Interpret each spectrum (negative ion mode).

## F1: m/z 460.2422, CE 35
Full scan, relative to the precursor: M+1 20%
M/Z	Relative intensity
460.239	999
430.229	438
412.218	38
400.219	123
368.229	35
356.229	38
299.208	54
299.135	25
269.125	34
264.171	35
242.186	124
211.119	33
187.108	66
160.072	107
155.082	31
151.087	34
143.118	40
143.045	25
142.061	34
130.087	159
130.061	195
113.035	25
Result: Ion formula C19H34N5O8-; adduct and structure open. Eluted at 7.3 min.
Fragment ions: 460.239 = C19H34N5O8- precursor; 430.229 = C18H32N5O7- (CH2O lost); 412.218 = C18H30N5O6- (CH4O2 lost); 400.219 = C17H30N5O6- (C2H4O2 lost); 368.229 = C17H30N5O4- (C2H4O4 lost); 356.229 = C16H30N5O4-; 299.208 = C14H27N4O3-; 299.135 = C12H19N4O5-; 269.125 = C11H17N4O4-; 264.171 = C14H22N3O2-; 242.186 = C12H24N3O2-; 211.119 = C9H15N4O2-; 187.108 = C8H15N2O3-; 160.072 = C5H10N3O3-; 155.082 = C7H11N2O2-; 151.087 = C8H11N2O-; 143.118 = C7H15N2O-; 143.045 = C5H7N2O3-; 142.061 = C5H8N3O2-; 130.087 = C6H12NO2-; 130.061 = C4H8N3O2-; 113.035 = C4H5N2O2-

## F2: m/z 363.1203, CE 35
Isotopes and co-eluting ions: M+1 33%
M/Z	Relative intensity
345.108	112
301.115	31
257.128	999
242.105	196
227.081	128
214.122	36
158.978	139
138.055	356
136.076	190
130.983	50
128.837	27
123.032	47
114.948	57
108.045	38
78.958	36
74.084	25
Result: Tentative composition C17H19N2O7-. Eluted at 7.3 min.
Fragment ions: 345.108 = C17H17N2O6- (H2O lost); 257.128 = C15H17N2O2-; 242.105 = C14H14N2O2-•; 227.081 = C13H11N2O2-; 138.055 = C7H8NO2-; 136.076 = C8H10NO-

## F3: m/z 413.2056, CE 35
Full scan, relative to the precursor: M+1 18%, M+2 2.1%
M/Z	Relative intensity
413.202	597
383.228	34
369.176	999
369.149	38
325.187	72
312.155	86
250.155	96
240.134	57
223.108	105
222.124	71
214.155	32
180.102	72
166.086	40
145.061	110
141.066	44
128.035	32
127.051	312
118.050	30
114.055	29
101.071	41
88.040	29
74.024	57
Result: Ion C18H29N4O7-, likely [M-H]- of C18H30N4O7; structure open. Eluted at 7.0 min.
Fragment ions: 413.202 = C18H29N4O7- precursor; 369.176 = C16H25N4O6- (C2H4O lost); 312.155 = C14H22N3O5-; 250.155 = C13H20N3O2-; 240.134 = C11H18N3O3-; 223.108 = C11H15N2O3-; 222.124 = C11H16N3O2-; 180.102 = C10H14NO2-; 166.086 = C9H12NO2-; 145.061 = C5H9N2O3-; 141.066 = C6H9N2O2-; 127.051 = C5H7N2O2-; 101.071 = C4H9N2O-; 74.024 = C2H4NO2-

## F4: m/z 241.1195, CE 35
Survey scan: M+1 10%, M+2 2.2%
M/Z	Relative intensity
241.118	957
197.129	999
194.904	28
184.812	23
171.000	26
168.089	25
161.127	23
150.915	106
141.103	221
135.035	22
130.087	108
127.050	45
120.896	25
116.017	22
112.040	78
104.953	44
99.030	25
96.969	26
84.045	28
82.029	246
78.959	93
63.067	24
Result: Ion C11H17N2O4-, likely [M-H]- of C11H18N2O4; structure open. Class: Carboxylic acids and derivatives. Eluted at 7.3 min.
Chance of each structure for C11H18N2O4 [M-H]-: 0.41 Pyroglutamylleucine, CC(C)CC(NC(=O)C1CCC(=O)N1)C(=O)O; 0.28 PyroglutamylIsoleucine, CCC(C)C(NC(=O)C1CCC(=O)N1)C(=O)O; 0.05 2-[(5-oxopyrrolidine-2-carbonyl)amino]hexanoic acid, CCCCC(NC(=O)C1CCC(=O)N1)C(=O)O; 0.26 none of these
Fragment ions: 241.118 = C11H17N2O4- precursor; 197.129 = C10H17N2O2- (CO2 lost); 141.103 = C7H13N2O-; 130.087 = C6H12NO2-; 127.050 = C5H7N2O2-; 112.040 = C5H6NO2-; 82.029 = C4H4NO-

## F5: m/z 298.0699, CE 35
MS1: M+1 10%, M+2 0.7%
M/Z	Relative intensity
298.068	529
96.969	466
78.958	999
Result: Ion formula C9H17NO8P-; adduct and structure open. Eluted at 6.0 min.
Fragment ions: 298.068 = C9H17NO8P- precursor; 96.969 = H2O4P-; 78.958 = O3P-

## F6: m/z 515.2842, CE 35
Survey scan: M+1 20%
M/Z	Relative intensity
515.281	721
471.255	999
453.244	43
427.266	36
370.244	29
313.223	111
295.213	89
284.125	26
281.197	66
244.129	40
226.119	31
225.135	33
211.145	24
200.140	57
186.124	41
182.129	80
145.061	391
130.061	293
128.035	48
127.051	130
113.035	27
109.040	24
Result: Ion C22H39N6O8-, likely [M-H]- of C22H40N6O8; structure open. Class: Carboxylic acids and derivatives. Eluted at 6.0 min.
Fragment ions: 515.281 = C22H39N6O8- precursor; 471.255 = C20H35N6O7- (C2H4O lost); 453.244 = C20H33N6O6- (C2H6O2 lost); 313.223 = C15H29N4O3-; 295.213 = C15H27N4O2-; 281.197 = C14H25N4O2-; 200.140 = C9H18N3O2-; 186.124 = C8H16N3O2-; 182.129 = C9H16N3O-; 145.061 = C5H9N2O3-; 130.061 = C4H8N3O2-; 128.035 = C5H6NO3-; 127.051 = C5H7N2O2-

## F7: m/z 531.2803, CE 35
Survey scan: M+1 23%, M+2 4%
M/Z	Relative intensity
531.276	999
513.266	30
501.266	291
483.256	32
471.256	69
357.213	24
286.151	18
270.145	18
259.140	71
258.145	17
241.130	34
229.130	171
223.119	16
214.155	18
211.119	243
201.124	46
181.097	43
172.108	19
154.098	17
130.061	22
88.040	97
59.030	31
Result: Ion formula C22H39N6O9-; adduct and structure open. Eluted at 6.9 min.
Fragment ions: 531.276 = C22H39N6O9- precursor; 513.266 = C22H37N6O8- (H2O lost); 501.266 = C21H37N6O8- (CH2O lost); 483.256 = C21H35N6O7- (CH4O2 lost); 471.256 = C20H35N6O7- (C2H4O2 lost); 357.213 = C16H29N4O5-; 286.151 = C11H20N5O4-; 270.145 = C12H20N3O4-; 259.140 = C10H19N4O4-; 258.145 = C11H20N3O4-; 241.130 = C10H17N4O3-; 229.130 = C9H17N4O3-; 223.119 = C10H15N4O2-; 214.155 = C10H20N3O2-; 211.119 = C9H15N4O2-; 201.124 = C9H17N2O3-; 181.097 = C9H13N2O2-; 172.108 = C7H14N3O2-; 154.098 = C7H12N3O-; 130.061 = C4H8N3O2-; 88.040 = C3H6NO2-

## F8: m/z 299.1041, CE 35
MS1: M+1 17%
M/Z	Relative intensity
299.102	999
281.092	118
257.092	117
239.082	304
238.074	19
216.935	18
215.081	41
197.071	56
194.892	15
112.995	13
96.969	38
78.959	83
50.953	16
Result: Ion formula C16H15N2O4-; adduct and structure open. Class: Benzene and substituted derivatives. Eluted at 6.4 min.
Fragment ions: 299.102 = C16H15N2O4- precursor; 281.092 = C16H13N2O3- (H2O lost); 257.092 = C14H13N2O3- (C2H2O lost); 239.082 = C14H11N2O2- (C2H4O2 lost); 215.081 = C12H11N2O2- (C4H4O2 lost); 197.071 = C12H9N2O-

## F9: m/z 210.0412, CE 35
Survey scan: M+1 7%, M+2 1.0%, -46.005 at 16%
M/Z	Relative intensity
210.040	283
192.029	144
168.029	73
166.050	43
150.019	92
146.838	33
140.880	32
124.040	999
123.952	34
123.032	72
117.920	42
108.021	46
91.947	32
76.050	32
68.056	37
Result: Ion formula C9H8NO5-; adduct and structure open. Eluted at 7.1 min.
Fragment ions: 210.040 = C9H8NO5- precursor; 192.029 = C9H6NO4- (H2O lost); 168.029 = C7H6NO4- (C2H2O lost); 166.050 = C8H8NO3- (CO2 lost); 150.019 = C7H4NO3- (C2H4O2 lost); 124.040 = C6H6NO2- (C3H2O3 lost)

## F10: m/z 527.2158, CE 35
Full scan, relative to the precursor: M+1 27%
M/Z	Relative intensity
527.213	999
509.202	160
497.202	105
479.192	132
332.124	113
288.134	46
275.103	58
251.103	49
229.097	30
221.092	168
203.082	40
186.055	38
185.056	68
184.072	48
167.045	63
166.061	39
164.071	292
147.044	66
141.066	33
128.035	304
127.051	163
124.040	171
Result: Ion C26H31N4O8-, likely [M-H]- of C26H32N4O8; structure open. Class: Polypeptides. Eluted at 7.6 min.
Chance of each structure for C26H32N4O8 [M-H]-: 0.18 NC(Cc1ccccc1)C(=O)NC(CCC(=O)O)C(=O)NC(CO)C(=O)NC(Cc1ccccc1)C(=O)O (in silico); 0.82 none of these
Fragment ions: 527.213 = C26H31N4O8- precursor; 509.202 = C26H29N4O7- (H2O lost); 497.202 = C25H29N4O7- (CH2O lost); 479.192 = C25H27N4O6- (CH4O2 lost); 332.124 = C16H18N3O5-; 288.134 = C15H18N3O3-; 275.103 = C14H15N2O4-; 251.103 = C12H15N2O4-; 229.097 = C13H13N2O2-; 221.092 = C11H13N2O3-; 203.082 = C11H11N2O2-; 186.055 = C11H8NO2-; 185.056 = C7H9N2O4-; 184.072 = C7H10N3O3-; 167.045 = C7H7N2O3-; 166.061 = C7H8N3O2-; 164.071 = C9H10NO2-; 147.044 = C9H7O2-; 141.066 = C6H9N2O2-; 128.035 = C5H6NO3-; 127.051 = C5H7N2O2-; 124.040 = C6H6NO2-

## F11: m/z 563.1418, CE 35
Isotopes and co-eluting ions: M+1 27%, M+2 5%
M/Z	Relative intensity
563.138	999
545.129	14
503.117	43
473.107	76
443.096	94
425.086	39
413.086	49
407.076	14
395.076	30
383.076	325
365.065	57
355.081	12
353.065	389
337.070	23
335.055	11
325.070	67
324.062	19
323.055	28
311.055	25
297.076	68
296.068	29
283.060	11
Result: Ion formula C26H27O14-; adduct and structure open. Eluted at 7.6 min.
Fragment ions: 563.138 = C26H27O14- precursor; 503.117 = C24H23O12- (C2H4O2 lost); 473.107 = C23H21O11- (C3H6O3 lost); 443.096 = C22H19O10-; 425.086 = C22H17O9-; 413.086 = C21H17O9-; 395.076 = C21H15O8-; 383.076 = C20H15O8-; 365.065 = C20H13O7-; 353.065 = C19H13O7-; 337.070 = C19H13O6-; 325.070 = C18H13O6-; 323.055 = C18H11O6-; 311.055 = C17H11O6-; 297.076 = C17H13O5-

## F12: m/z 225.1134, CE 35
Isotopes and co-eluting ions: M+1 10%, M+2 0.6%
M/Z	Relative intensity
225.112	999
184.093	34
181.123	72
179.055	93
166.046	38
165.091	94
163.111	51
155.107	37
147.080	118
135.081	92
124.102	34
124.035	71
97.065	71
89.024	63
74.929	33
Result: Ion formula C12H17O4-; adduct and structure open. Eluted at 7.5 min.
Fragment ions: 225.112 = C12H17O4- precursor; 181.123 = C11H17O2- (CO2 lost); 165.091 = C10H13O2- (C2H4O2 lost); 163.111 = C11H15O- (CH2O3 lost); 155.107 = C9H15O2- (C3H2O2 lost); 147.080 = C10H11O- (C2H6O3 lost); 135.081 = C9H11O- (C3H6O3 lost); 97.065 = C6H9O-; 89.024 = C3H5O3-

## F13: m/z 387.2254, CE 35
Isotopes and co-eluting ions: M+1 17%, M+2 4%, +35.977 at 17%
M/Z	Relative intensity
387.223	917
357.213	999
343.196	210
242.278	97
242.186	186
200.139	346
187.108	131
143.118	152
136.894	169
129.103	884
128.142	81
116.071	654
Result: Ion C17H31N4O6-, likely [M-H]- of C17H32N4O6; structure open. Eluted at 6.3 min.
Chance of each structure for C17H32N4O6 [M-H]-: 0.07 CC(C)CC(N)C(=O)NC(CO)C(=O)NC(C)C(=O)NC(C(=O)O)C(C)C (in silico); 0.04 CCC(C)C(N)C(=O)NC(CO)C(=O)NC(C)C(=O)NC(C(=O)O)C(C)C (in silico); 0.89 none of these
Fragment ions: 387.223 = C17H31N4O6- precursor; 357.213 = C16H29N4O5- (CH2O lost); 343.196 = C15H27N4O5- (C2H4O lost); 242.186 = C12H24N3O2-; 200.139 = C9H18N3O2-; 187.108 = C8H15N2O3-; 143.118 = C7H15N2O-; 129.103 = C6H13N2O-; 116.071 = C5H10NO2-

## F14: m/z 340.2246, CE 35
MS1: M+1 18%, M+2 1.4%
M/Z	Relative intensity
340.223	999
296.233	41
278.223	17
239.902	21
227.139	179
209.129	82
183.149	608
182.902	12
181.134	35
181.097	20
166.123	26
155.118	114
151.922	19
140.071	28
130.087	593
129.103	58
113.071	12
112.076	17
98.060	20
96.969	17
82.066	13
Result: Putatively diprotin A (C17H31N3O4, [M-H]-): C1CCN(C(=O)C(N)C(C)CC)C1C(=O)NC(C(=O)O)C(C)CC Stereochemistry is not determined. Eluted at 7.6 min.
Fragment ions: 340.223 = C17H30N3O4- precursor; 296.233 = C16H30N3O2- (CO2 lost); 227.139 = C11H19N2O3-; 209.129 = C11H17N2O2-; 183.149 = C10H19N2O-; 155.118 = C8H15N2O-; 130.087 = C6H12NO2-; 129.103 = C6H13N2O-

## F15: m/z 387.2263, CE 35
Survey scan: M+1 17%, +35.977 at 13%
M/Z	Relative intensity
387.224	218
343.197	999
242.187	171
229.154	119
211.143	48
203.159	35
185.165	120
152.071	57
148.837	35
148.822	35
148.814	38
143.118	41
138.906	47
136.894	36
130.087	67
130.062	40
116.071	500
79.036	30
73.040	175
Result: Ion C17H31N4O6-, likely [M-H]- of C17H32N4O6; structure open. Eluted at 6.8 min.
Fragment ions: 387.224 = C17H31N4O6- precursor; 343.197 = C15H27N4O5- (C2H4O lost); 242.187 = C12H24N3O2-; 229.154 = C11H21N2O3-; 185.165 = C10H21N2O-; 152.071 = C8H10NO2-; 143.118 = C7H15N2O-; 130.087 = C6H12NO2-; 130.062 = C4H8N3O2-; 116.071 = C5H10NO2-; 73.040 = C2H5N2O-

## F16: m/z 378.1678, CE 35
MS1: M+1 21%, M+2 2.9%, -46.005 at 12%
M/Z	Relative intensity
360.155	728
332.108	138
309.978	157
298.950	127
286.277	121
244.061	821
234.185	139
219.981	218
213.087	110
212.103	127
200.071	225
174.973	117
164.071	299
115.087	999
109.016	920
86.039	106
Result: Tentative composition C18H24N3O6-. Eluted at 7.3 min.
Fragment ions: 360.155 = C18H22N3O5- (H2O lost); 244.061 = C13H10NO4-; 234.185 = C15H24NO-; 213.087 = C9H13N2O4-; 212.103 = C9H14N3O3-; 200.071 = C12H10NO2-; 164.071 = C9H10NO2-; 115.087 = C5H11N2O-; 109.016 = C5H3NO2-•

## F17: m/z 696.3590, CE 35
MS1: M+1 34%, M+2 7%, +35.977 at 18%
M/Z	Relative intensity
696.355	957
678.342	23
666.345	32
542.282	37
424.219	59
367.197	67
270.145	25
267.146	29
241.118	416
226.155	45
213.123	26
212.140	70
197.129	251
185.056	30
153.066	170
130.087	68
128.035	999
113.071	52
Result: Ion C31H50N7O11-, likely [M-H]- of C31H51N7O11; structure open. Eluted at 7.4 min.
Fragment ions: 696.355 = C31H50N7O11- precursor; 367.197 = C17H27N4O5-; 241.118 = C11H17N2O4-; 226.155 = C11H20N3O2-; 212.140 = C10H18N3O2-; 197.129 = C10H17N2O2-; 153.066 = C7H9N2O2-; 130.087 = C6H12NO2-; 128.035 = C5H6NO3-; 113.071 = C5H9N2O-

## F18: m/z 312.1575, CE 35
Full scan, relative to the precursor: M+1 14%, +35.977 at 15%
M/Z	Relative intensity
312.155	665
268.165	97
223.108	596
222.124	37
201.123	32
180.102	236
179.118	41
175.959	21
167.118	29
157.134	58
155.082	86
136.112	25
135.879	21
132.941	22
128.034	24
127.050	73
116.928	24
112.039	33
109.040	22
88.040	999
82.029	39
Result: Ion formula C14H22N3O5-; adduct and structure open. Eluted at 6.8 min.
Fragment ions: 312.155 = C14H22N3O5- precursor; 268.165 = C13H22N3O3- (CO2 lost); 223.108 = C11H15N2O3- (C3H7NO2 lost); 180.102 = C10H14NO2-; 179.118 = C10H15N2O-; 157.134 = C8H17N2O-; 155.082 = C7H11N2O2-; 127.050 = C5H7N2O2-; 88.040 = C3H6NO2-

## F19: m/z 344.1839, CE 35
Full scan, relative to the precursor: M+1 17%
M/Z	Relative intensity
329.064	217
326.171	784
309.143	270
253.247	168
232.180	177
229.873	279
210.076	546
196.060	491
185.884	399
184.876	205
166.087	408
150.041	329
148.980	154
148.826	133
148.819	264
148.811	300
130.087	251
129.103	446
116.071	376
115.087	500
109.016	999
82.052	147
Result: Ion C15H26N3O6-, likely [M-H]- of C15H27N3O6; structure open. Eluted at 7.1 min.
Fragment ions: 326.171 = C15H24N3O5- (H2O lost); 309.143 = C15H21N2O5- (H2O + NH3 lost); 232.180 = C14H22N3-; 210.076 = C10H12NO4-; 196.060 = C9H10NO4-; 166.087 = C9H12NO2-; 130.087 = C6H12NO2-; 129.103 = C6H13N2O-; 116.071 = C5H10NO2-; 115.087 = C5H11N2O-; 109.016 = C5H3NO2-•

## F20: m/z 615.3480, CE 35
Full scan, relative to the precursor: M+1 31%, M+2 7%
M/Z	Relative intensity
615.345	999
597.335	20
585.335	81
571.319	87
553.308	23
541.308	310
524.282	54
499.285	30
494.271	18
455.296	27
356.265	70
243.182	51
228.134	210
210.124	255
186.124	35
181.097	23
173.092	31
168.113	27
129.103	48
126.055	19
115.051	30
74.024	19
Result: Ion formula C26H47N8O9-; adduct and structure open. Eluted at 7.2 min.
Fragment ions: 615.345 = C26H47N8O9- precursor; 597.335 = C26H45N8O8- (H2O lost); 585.335 = C25H45N8O8- (CH2O lost); 571.319 = C24H43N8O8- (C2H4O lost); 553.308 = C24H41N8O7- (C2H6O2 lost); 541.308 = C23H41N8O7- (C3H6O2 lost); 524.282 = C23H38N7O7- (C3H9NO2 lost); 499.285 = C22H39N6O7-; 494.271 = C22H36N7O6-; 356.265 = C17H34N5O3-; 243.182 = C11H23N4O2-; 228.134 = C10H18N3O3-; 210.124 = C10H16N3O2-; 186.124 = C8H16N3O2-; 181.097 = C9H13N2O2-; 173.092 = C7H13N2O3-; 168.113 = C8H14N3O-; 129.103 = C6H13N2O-; 126.055 = C6H8NO2-; 115.051 = C4H7N2O2-; 74.024 = C2H4NO2-

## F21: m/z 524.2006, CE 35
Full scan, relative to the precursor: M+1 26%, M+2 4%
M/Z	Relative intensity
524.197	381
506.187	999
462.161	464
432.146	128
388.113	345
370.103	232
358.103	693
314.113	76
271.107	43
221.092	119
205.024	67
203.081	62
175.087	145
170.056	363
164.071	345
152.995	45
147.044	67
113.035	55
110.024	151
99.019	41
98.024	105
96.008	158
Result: Ion C22H30N5O10-, likely [M-H]- of C22H31N5O10; structure open. Eluted at 6.0 min.
Fragment ions: 524.197 = C22H30N5O10- precursor; 506.187 = C22H28N5O9- (H2O lost); 462.161 = C20H24N5O8- (C2H6O2 lost); 432.146 = C16H24N4O10-•; 388.113 = C18H18N3O7-; 358.103 = C17H16N3O6-; 314.113 = C16H16N3O4-; 271.107 = C15H15N2O3-; 221.092 = C11H13N2O3-; 205.024 = C9H5N2O4-; 203.081 = C11H11N2O2-; 175.087 = C10H11N2O-; 170.056 = C6H8N3O3-; 164.071 = C9H10NO2-; 147.044 = C9H7O2-; 113.035 = C4H5N2O2-; 110.024 = C5H4NO2-; 99.019 = C3H3N2O2-; 98.024 = C4H4NO2-; 96.008 = C4H2NO2-

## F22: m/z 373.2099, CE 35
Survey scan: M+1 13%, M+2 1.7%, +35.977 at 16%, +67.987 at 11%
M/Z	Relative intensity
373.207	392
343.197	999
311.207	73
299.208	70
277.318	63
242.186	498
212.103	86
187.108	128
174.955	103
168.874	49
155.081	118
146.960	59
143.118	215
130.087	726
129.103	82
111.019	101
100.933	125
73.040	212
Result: Ion C16H29N4O6-, likely [M-H]- of C16H30N4O6; structure open. Eluted at 7.3 min.
Fragment ions: 373.207 = C16H29N4O6- precursor; 343.197 = C15H27N4O5- (CH2O lost); 311.207 = C15H27N4O3- (CH2O3 lost); 299.208 = C14H27N4O3- (C2H2O3 lost); 242.186 = C12H24N3O2-; 212.103 = C9H14N3O3-; 187.108 = C8H15N2O3-; 155.081 = C7H11N2O2-; 143.118 = C7H15N2O-; 130.087 = C6H12NO2-; 129.103 = C6H13N2O-; 111.019 = C4H3N2O2-; 73.040 = C2H5N2O-

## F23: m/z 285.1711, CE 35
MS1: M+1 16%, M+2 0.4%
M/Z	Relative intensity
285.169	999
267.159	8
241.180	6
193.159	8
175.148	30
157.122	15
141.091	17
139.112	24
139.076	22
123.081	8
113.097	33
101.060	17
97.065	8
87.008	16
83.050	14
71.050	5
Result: Ion C15H25O5-, likely [M-H]- of C15H26O5; structure open. Eluted at 7.3 min.
Fragment ions: 285.169 = C15H25O5- precursor; 267.159 = C15H23O4- (H2O lost); 241.180 = C14H25O3- (CO2 lost); 193.159 = C13H21O- (C2H4O4 lost); 175.148 = C13H19-; 157.122 = C9H17O2-; 141.091 = C8H13O2-; 139.112 = C9H15O-; 139.076 = C8H11O2-; 123.081 = C8H11O-; 113.097 = C7H13O-; 101.060 = C5H9O2-; 97.065 = C6H9O-; 87.008 = C3H3O3-; 83.050 = C5H7O-; 71.050 = C4H7O-

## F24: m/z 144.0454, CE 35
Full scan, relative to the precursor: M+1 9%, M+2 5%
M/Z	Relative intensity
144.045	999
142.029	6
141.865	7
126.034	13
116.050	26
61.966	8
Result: Ion C9H6NO-, likely [M-H]- of C9H7NO; structure open. Eluted at 7.4 min.
Chance of each structure for C9H7NO [M-H]-: 0.41 Indole-3-carboxaldehyde, O=Cc1c[nH]c2ccccc12; 0.59 none of these
Fragment ions: 144.045 = C9H6NO- precursor; 116.050 = C8H6N- (CO lost)

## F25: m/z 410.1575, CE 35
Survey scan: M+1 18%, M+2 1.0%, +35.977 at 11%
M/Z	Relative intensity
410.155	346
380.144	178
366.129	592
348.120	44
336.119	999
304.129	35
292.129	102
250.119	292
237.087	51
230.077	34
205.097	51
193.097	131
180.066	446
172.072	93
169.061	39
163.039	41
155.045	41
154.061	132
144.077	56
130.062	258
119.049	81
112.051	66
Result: Ion formula C18H24N3O8-; adduct and structure open. Eluted at 6.1 min.
Fragment ions: 410.155 = C18H24N3O8- precursor; 380.144 = C17H22N3O7- (CH2O lost); 366.129 = C16H20N3O7- (C2H4O lost); 336.119 = C15H18N3O6- (C3H6O2 lost); 292.129 = C14H18N3O4-; 250.119 = C12H16N3O3-; 237.087 = C11H13N2O4-; 205.097 = C11H13N2O2-; 193.097 = C10H13N2O2-; 180.066 = C9H10NO3-; 172.072 = C6H10N3O3-; 163.039 = C9H7O3-; 155.045 = C6H7N2O3-; 154.061 = C6H8N3O2-; 144.077 = C5H10N3O2-; 130.062 = C4H8N3O2-; 119.049 = C8H7O-; 112.051 = C4H6N3O-

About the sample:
Organism: Homo sapiens
Acquired on: Thermo Fusion Tribrid Orbitrap
Material: colon biopsy
Treatment: before FMT-AID
Clinical group: ulcerative colitis
Run details: sample source: Biopsy; chromatography: Reversed phase; ACQUITY UPLC CSH C18 (100 x 1 mm, 1.7 um); factor: Pre-FMT
Study: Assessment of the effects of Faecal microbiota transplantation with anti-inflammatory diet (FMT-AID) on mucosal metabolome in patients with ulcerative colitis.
